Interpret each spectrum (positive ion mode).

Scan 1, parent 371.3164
m/z 129.0550 ab 100 ann C6H9O3+, m/z 147.0656 ab 73 ann C6H11O4+, m/z 101.0602 ab 26 ann C5H9O2+, m/z 111.0442 ab 23 ann C6H7O2+
m/z 130.0589 ab 7, m/z 83.0495 ab 5, m/z 113.1337 ab 5, m/z 148.0686 ab 5
m/z 241.1798 ab 3 ann C14H25O3+ (loss of C8H18O), m/z 112.0482 ab 3
Identity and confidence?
Level 2: Di(2-ethylhexyl) adipate | C22H42O4 | [M+H]+ | CCCCC(CC)COC(=O)CCCCC(=O)OCC(CC)CCCC A positional isomer or stereoisomer could give the same spectrum. It comes off at 7.3 min.

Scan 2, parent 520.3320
m/z 133.0865 ab 100 ann C6H13O3+, m/z 503.3065 ab 83 ann C22H47O12+ (loss of NH3), m/z 177.1134 ab 64 ann C8H17O4+, m/z 89.0598 ab 63 ann C4H9O2+
m/z 504.3082 ab 24, m/z 520.3320 ab 17 ann precursor, m/z 221.1367 ab 12, m/z 134.0894 ab 10
m/z 415.2545 ab 9, m/z 87.0450 ab 8 ann C4H7O2+
Annotation?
Formula C22H46O12, ion [M+NH4]+. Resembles undecaethylene glycol (OCCOCCOCCOCCOCCOCCOCCOCCOCCOCCOCCO) but not peak for peak; possibly an isomer. It comes off at 2.2 min.

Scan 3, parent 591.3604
m/z 133.0863 ab 100 ann C6H13O3+, m/z 177.1122 ab 91 ann C8H17O4+, m/z 89.0597 ab 70 ann C4H9O2+, m/z 265.1617 ab 11
m/z 117.0925 ab 8, m/z 221.1409 ab 8, m/z 283.1711 ab 7, m/z 87.0445 ab 7 ann C4H7O2+
m/z 90.0643 ab 7, m/z 178.1128 ab 6
What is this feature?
C26H54O14, [M+H]+: HO-PEG13-OH or an isomer (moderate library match). OCCOCCOCCOCCOCCOCCOCCOCCOCCOCCOCCOCCOCCO. It comes off at 0.9 min.

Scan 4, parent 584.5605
m/z 566.5500 ab 100 ann C36H72NO3+ (loss of H2O), m/z 584.5629 ab 71 ann precursor, m/z 298.3127 ab 46 ann C19H40NO+, m/z 567.5573 ab 35
m/z 280.3004 ab 23 ann C19H38N+, m/z 548.5381 ab 21, m/z 268.3011 ab 12 ann C18H38N+, m/z 564.5373 ab 10
m/z 549.5364 ab 9, m/z 568.5494 ab 9
What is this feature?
Ion C36H74NO4+, likely [M+H]+ of C36H73NO4; structure open. It comes off at 8.9 min.

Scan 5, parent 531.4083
m/z 105.0002 ab 100 ann C3H5O2S+, m/z 345.2106 ab 28 ann C18H33O4S+ (loss of C12H26O), m/z 123.0109 ab 24 ann C3H7O3S+, m/z 531.4084 ab 21 ann precursor
m/z 85.1010 ab 19 ann C6H13+, m/z 273.1888 ab 13 ann C15H29O2S+, m/z 291.1987 ab 10 ann C15H31O3S+, m/z 77.0054 ab 9 ann C2H5OS+
m/z 113.1318 ab 8, m/z 97.1030 ab 8
Which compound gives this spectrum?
Level 3: C30H58O5S | [M+H]+ | CCCCCCCCCCCCOC(=O)CCSCCC(=O)OCCCCCCC(O)CCCCC or isomer Chain, branch and double-bond positions are not determined. It comes off at 8.2 min.

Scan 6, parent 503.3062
m/z 133.0867 ab 100 ann C6H13O3+, m/z 89.0604 ab 91 ann C4H9O2+, m/z 177.1131 ab 26 ann C8H17O4+, m/z 221.1375 ab 9
m/z 503.3026 ab 9 ann precursor, m/z 131.0706 ab 9 ann C6H11O3+, m/z 134.0880 ab 8, m/z 107.0715 ab 7 ann C4H11O3+
m/z 87.0441 ab 6 ann C4H7O2+, m/z 178.1169 ab 5
Which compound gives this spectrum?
undecaethylene glycol, C22H46O12, [M+H]+, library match (level 2). SMILES O(CCOCCOCCOCCO)CCOCCOCCOCCOCCOCCOCCO. Compound class: Organooxygen compounds. It comes off at 0.8 min.

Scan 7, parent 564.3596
m/z 133.0865 ab 100 ann C6H13O3+, m/z 547.3329 ab 89 ann C24H51O13+ (loss of NH3), m/z 89.0602 ab 84 ann C4H9O2+, m/z 177.1125 ab 60 ann C8H17O4+
m/z 564.3597 ab 43 ann precursor, m/z 221.1390 ab 19 ann C10H21O5+, m/z 548.3369 ab 17, m/z 503.3047 ab 10 ann C22H47O12+ (loss of C2H7NO)
m/z 265.1644 ab 9 ann C12H25O6+, m/z 87.0440 ab 7 ann C4H7O2+
Identity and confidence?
Formula C24H50O13, ion [M+NH4]+. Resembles dodecaethylene glycol (C(COCCOCCOCCO)OCCOCCOCCOCCOCCOCCOCCOCCO) but not peak for peak; possibly an isomer. It comes off at 2.4 min.

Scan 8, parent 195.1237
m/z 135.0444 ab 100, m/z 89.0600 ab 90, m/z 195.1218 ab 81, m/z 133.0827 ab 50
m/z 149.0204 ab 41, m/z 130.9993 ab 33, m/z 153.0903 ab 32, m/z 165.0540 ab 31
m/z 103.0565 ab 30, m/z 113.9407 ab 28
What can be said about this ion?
No confident match or formula. It comes off at 1.7 min.

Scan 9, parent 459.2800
m/z 133.0871 ab 100 ann C6H13O3+, m/z 89.0597 ab 99 ann C4H9O2+, m/z 177.1116 ab 45 ann C8H17O4+, m/z 459.2840 ab 17 ann precursor
m/z 87.0440 ab 13 ann C4H7O2+, m/z 134.0890 ab 11, m/z 107.0702 ab 9 ann C4H11O3+, m/z 221.1382 ab 7 ann C10H21O5+
m/z 415.2447 ab 7, m/z 371.2311 ab 6
What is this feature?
C20H42O11, [M+H]+: decaethylene glycol or an isomer (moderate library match). OCCOCCOCCOCCOCCOCCOCCOCCOCCOCCO. Compound class: Organic oxygen compounds / Organooxygen compounds. It comes off at 0.7 min.

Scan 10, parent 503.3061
m/z 133.0855 ab 100 ann C6H13O3+, m/z 89.0598 ab 94 ann C4H9O2+, m/z 177.1132 ab 25 ann C8H17O4+, m/z 221.1374 ab 12
m/z 503.3126 ab 11 ann precursor, m/z 134.0899 ab 5, m/z 175.0974 ab 5 ann C8H15O4+, m/z 454.2033 ab 5
m/z 459.2866 ab 5, m/z 87.0436 ab 5 ann C4H7O2+
Which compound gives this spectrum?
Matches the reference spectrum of undecaethylene glycol. Formula C22H46O12, ion [M+H]+, structure OCCOCCOCCOCCOCCOCCOCCOCCOCCOCCOCCO. Class: Organooxygen compounds. It comes off at 2.2 min.

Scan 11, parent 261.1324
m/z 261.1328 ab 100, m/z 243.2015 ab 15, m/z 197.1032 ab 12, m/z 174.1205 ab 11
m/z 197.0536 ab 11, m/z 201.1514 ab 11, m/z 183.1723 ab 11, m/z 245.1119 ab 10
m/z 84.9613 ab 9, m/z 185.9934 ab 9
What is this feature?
No confident match or formula. It comes off at 1.4 min.

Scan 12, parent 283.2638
m/z 247.2422 ab 100 ann C18H31+ (loss of 2 H2O), m/z 149.1332 ab 57 ann C11H17+ (loss of C7H18O2), m/z 265.2525 ab 53 ann C18H33O+ (loss of H2O), m/z 139.1127 ab 43 ann C9H15O+ (loss of C9H20O)
m/z 97.1019 ab 41 ann C7H13+ (loss of C11H22O2), m/z 95.0865 ab 41 ann C7H11+ (loss of C11H24O2), m/z 135.1168 ab 38 ann C10H15+ (loss of C8H20O2), m/z 83.0862 ab 38 ann C6H11+
m/z 125.0957 ab 36 ann C8H13O+ (loss of C10H22O), m/z 121.1011 ab 35 ann C9H13+ (loss of C9H22O2)
Which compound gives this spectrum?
The ion is C18H35O2+. It comes off at 5.1 min.

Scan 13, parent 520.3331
m/z 503.3070 ab 100 ann C22H47O12+ (loss of NH3), m/z 133.0861 ab 92 ann C6H13O3+, m/z 177.1125 ab 89 ann C8H17O4+, m/z 89.0600 ab 81 ann C4H9O2+
m/z 520.3334 ab 28 ann precursor, m/z 221.1396 ab 20 ann C10H21O5+, m/z 504.3059 ab 19, m/z 87.0440 ab 16 ann C4H7O2+
m/z 283.1755 ab 14, m/z 459.2818 ab 8
What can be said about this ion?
C22H46O12, [M+NH4]+: undecaethylene glycol or an isomer (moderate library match). OCCOCCOCCOCCOCCOCCOCCOCCOCCOCCOCCO. Class: Organooxygen compounds. It comes off at 0.8 min.

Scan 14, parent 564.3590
m/z 547.3326 ab 100 ann C24H51O13+ (loss of NH3), m/z 133.0865 ab 99 ann C6H13O3+, m/z 89.0599 ab 59 ann C4H9O2+, m/z 177.1133 ab 48 ann C8H17O4+
m/z 564.3551 ab 39 ann precursor, m/z 548.3358 ab 28, m/z 87.0438 ab 14 ann C4H7O2+, m/z 178.1182 ab 14
m/z 549.3345 ab 9, m/z 371.2361 ab 9
What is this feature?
C24H50O13, [M+NH4]+: dodecaethylene glycol or an isomer (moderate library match). OCCOCCOCCOCCOCCOCCOCCOCCOCCOCCOCCOCCO. Class: Organic oxygen compounds > Organooxygen compounds. It comes off at 0.8 min.

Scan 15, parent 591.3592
m/z 133.0860 ab 100 ann C6H13O3+, m/z 89.0600 ab 92 ann C4H9O2+, m/z 177.1129 ab 53 ann C8H17O4+, m/z 591.3594 ab 15 ann precursor
m/z 221.1385 ab 11 ann C10H21O5+, m/z 87.0442 ab 10 ann C4H7O2+, m/z 131.0710 ab 6 ann C6H11O3+, m/z 134.0902 ab 5
m/z 265.1656 ab 5 ann C12H25O6+, m/z 175.0968 ab 5 ann C8H15O4+
Identity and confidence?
C26H54O14, seen as [M+H]+. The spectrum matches HO-PEG13-OH, OCCOCCOCCOCCOCCOCCOCCOCCOCCOCCOCCOCCOCCO (MSI level 2). It comes off at 2.5 min.

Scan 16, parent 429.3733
m/z 429.3750 ab 100 ann precursor, m/z 165.0917 ab 83 ann C10H13O2+, m/z 149.0967 ab 16 ann C10H13O+, m/z 191.1056 ab 16
m/z 166.0959 ab 16, m/z 427.3961 ab 14, m/z 177.0918 ab 13 ann C11H13O2+, m/z 205.1231 ab 13 ann C13H17O2+
m/z 163.1135 ab 10, m/z 289.2162 ab 7 ann C19H29O2+ (loss of C10H20)
What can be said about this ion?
The ion is C29H49O2+. It comes off at 8.9 min.

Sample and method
Source: Homo sapiens
Mass spectrometer: maXis
Sample metadata: method: maXis QTOF LC-MS
Project: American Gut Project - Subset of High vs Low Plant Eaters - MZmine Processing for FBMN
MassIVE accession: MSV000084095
